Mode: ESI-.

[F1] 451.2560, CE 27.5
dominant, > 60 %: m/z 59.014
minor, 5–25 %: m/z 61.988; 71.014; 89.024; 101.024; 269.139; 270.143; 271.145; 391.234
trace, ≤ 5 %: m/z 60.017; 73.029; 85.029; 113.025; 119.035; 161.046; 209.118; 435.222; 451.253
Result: Level 3: related to the [M+HCOO]- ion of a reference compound, CC(O)CCC1C(COC2OC(CO)C(O)C(O)C2O)CC(O)CC1(C)C, with +CH2 (+14.0157 Da). Likely C20H38O8, observed as [M+HCOO]-. Likely change: one more CH2 (methylated form or homolog). The link is tentative. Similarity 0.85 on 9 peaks.

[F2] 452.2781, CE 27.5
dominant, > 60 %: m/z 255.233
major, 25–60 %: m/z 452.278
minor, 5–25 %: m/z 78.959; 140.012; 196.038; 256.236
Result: Peaks explained: 255.233 C16H31O2-, 78.959 O3P-. LPE 16:0, C21H44NO7P, [M-H]-; lysophosphatidylethanolamine by its class-specific fragments.

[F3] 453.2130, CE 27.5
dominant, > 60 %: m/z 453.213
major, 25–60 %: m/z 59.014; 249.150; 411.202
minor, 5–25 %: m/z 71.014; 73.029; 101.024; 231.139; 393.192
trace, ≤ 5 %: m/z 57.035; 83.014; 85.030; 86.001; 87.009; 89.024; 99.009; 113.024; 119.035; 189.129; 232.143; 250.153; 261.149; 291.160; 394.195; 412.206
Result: Composition C23H33O9-; not identified further. Estimated probability 1.00.

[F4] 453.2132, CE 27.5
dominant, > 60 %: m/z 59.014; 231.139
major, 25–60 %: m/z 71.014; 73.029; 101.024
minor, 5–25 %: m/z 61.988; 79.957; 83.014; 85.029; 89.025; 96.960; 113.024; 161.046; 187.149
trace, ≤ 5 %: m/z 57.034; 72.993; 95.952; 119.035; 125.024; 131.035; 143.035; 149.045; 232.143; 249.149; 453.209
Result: Fragment formulas: 231.139 C15H19O2-, 101.024 C4H5O3-, 83.014 C4H3O2-, 73.029 C3H5O2-, 71.014 C3H3O2-, 59.014 C2H3O2-. Ion C23H33O9-, likely [M-H]- of C23H34O9; structure open. Likely class: Prenol lipids. Estimated probability 0.97.

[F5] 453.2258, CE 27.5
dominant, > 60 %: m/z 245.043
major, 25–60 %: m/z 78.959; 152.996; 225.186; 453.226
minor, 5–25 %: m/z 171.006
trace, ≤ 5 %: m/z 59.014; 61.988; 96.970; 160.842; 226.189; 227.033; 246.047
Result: Peaks explained: 245.043 C6H14O8P-, 225.186 C14H25O2-, 152.996 C3H6O5P-. [M-H]- of LPG 14:1, C20H39O9P (rule-based lipid annotation). Double-bond position and branching are not determined.

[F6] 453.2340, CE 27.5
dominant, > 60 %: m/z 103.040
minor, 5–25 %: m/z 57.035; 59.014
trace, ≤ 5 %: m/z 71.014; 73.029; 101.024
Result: Fragments: 103.040 C4H7O3-, 57.035 C3H5O-. Level 4: C20H37O11-.

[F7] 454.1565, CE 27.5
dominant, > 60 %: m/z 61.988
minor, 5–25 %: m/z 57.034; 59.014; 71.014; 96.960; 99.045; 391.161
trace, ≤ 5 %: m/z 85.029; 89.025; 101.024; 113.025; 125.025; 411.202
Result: Formula only (level 4): ion C17H28NO13-; adduct uncertain.

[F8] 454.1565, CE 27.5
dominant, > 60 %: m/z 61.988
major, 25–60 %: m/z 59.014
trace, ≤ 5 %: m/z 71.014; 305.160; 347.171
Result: Precursor ion composition C17H28NO13-; no structure assigned.

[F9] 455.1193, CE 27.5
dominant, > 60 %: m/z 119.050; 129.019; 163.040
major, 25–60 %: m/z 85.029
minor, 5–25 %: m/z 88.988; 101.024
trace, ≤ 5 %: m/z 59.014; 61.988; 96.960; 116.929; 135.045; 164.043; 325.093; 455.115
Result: Assigned ions: 163.040 C9H7O3-, 129.019 C5H5O4-. Ion C20H23O12-, likely [M-H]- of C20H24O12; structure open. Estimated probability 0.98.

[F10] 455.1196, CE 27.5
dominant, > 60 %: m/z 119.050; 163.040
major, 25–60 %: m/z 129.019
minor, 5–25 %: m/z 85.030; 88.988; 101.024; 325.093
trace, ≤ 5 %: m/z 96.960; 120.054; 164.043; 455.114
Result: Ion C20H23O12-, likely [M-H]- of C20H24O12; structure open. Estimated probability 0.98.

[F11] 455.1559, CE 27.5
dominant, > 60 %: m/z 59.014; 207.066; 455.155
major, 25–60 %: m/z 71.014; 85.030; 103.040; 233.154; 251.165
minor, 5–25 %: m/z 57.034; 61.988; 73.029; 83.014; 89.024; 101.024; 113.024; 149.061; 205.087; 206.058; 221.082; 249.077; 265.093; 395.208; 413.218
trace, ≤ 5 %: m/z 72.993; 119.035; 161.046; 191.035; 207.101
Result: Ion C21H27O11-, likely [M-H]- of C21H28O11; structure open. Estimated probability 0.99.
Candidates for C21H28O11 [M-H]-, with the chance of each: COc1ccc(C=CC(=O)OCC2OC(OC(C)(C)C(=O)O)C(O)C(O)C2O)cc1OC (in silico) 0.17; something else 0.83

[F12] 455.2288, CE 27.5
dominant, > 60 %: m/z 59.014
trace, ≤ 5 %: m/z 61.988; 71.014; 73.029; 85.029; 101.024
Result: Tentative composition C23H35O9-. Estimated probability 0.68.

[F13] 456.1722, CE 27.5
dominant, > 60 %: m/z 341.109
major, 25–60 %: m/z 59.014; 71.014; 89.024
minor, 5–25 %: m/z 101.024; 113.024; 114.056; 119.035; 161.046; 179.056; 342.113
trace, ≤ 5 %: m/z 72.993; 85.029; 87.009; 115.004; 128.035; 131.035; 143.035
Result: Fragment formulas: 341.109 C12H21O11-, 179.056 C6H11O6-, 114.056 C5H8NO2-, 89.024 C3H5O3-, 71.014 C3H3O2-, 59.014 C2H3O2-. Composition C17H30NO13-; not identified further. Estimated probability 0.97.

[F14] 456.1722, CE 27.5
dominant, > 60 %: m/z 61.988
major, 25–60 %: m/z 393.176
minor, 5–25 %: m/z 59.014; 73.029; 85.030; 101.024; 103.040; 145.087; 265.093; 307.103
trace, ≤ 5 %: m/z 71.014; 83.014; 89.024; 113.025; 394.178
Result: Assigned ions: 265.093 C10H17O8-, 145.087 C7H13O3-, 103.040 C4H7O3-, 85.030 C4H5O2-, 73.029 C3H5O2-, 59.014 C2H3O2-. Tentative composition C17H30NO13-. Estimated probability 0.68.

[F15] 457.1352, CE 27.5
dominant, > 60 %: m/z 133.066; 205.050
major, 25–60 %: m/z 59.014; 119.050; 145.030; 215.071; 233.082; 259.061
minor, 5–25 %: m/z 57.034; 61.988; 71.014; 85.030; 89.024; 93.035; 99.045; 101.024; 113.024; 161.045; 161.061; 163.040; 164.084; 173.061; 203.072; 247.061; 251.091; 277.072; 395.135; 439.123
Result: Peaks explained: 205.050 C11H9O4-, 145.030 C9H5O2-, 133.066 C9H9O-. Composition C20H25O12-; not identified further. Estimated probability 1.00.

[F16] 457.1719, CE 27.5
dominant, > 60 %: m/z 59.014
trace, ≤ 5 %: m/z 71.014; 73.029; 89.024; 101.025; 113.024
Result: Fragment formulas: 71.014 C3H3O2-, 59.014 C2H3O2-. Composition C21H29O11-; not identified further. Estimated probability 0.99.

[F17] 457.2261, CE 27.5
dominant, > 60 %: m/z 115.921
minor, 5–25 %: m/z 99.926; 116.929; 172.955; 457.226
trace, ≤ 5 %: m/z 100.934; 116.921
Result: No confident match or formula.

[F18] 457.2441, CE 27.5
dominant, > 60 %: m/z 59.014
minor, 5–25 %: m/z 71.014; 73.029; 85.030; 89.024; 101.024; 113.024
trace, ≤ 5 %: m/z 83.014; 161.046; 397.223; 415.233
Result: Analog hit: a known compound | CC1=CC2C(CC1OC1OC(CO)C(O)C(O)C1O)C(C)CC(=O)C2C(C)C | [M+HCOO]- | delta +14.0157 | +CH2. So [M+HCOO]- of C22H36O7. Probably one more CH2 (methylated form or homolog); the site is not known. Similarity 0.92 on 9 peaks.

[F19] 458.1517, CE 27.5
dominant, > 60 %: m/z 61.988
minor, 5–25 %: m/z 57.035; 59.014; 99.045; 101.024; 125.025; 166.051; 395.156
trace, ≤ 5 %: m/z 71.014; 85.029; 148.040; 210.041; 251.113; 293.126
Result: Peaks explained: 166.051 C8H8NO3-, 125.025 C6H5O3-, 101.024 C4H5O3-, 99.045 C5H7O2-, 59.014 C2H3O2-, 57.035 C3H5O-. Tentative composition C16H28NO14-. Estimated probability 0.83.

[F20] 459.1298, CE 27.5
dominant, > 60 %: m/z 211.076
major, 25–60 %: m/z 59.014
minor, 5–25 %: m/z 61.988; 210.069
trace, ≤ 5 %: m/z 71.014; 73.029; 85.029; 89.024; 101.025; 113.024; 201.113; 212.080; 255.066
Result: Peaks explained: 211.076 C14H11O2-, 59.014 C2H3O2-. Ion C23H23O10-, likely [M-H]- of C23H24O10; structure open. Estimated probability 0.94.

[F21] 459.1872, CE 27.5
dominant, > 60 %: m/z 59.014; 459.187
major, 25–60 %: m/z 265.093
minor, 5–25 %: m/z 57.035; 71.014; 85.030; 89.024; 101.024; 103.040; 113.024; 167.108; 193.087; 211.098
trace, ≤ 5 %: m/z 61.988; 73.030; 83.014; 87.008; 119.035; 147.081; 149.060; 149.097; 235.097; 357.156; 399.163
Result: Main product ions: 265.093 C10H17O8-, 103.040 C4H7O3-, 59.014 C2H3O2-. Ion C21H31O11-, likely [M-H]- of C21H32O11; structure open. Estimated probability 0.93.

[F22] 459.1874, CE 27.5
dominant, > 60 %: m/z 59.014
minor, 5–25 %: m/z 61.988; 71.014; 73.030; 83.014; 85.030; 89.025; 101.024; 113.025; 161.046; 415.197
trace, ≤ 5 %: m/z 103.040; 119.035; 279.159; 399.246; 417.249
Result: Ion C21H31O11-, likely [M-H]- of C21H32O11; structure open. Estimated probability 0.98.

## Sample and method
Source given for the study: Melia azedarach
Mass spectrometer: Q Exactive
Study: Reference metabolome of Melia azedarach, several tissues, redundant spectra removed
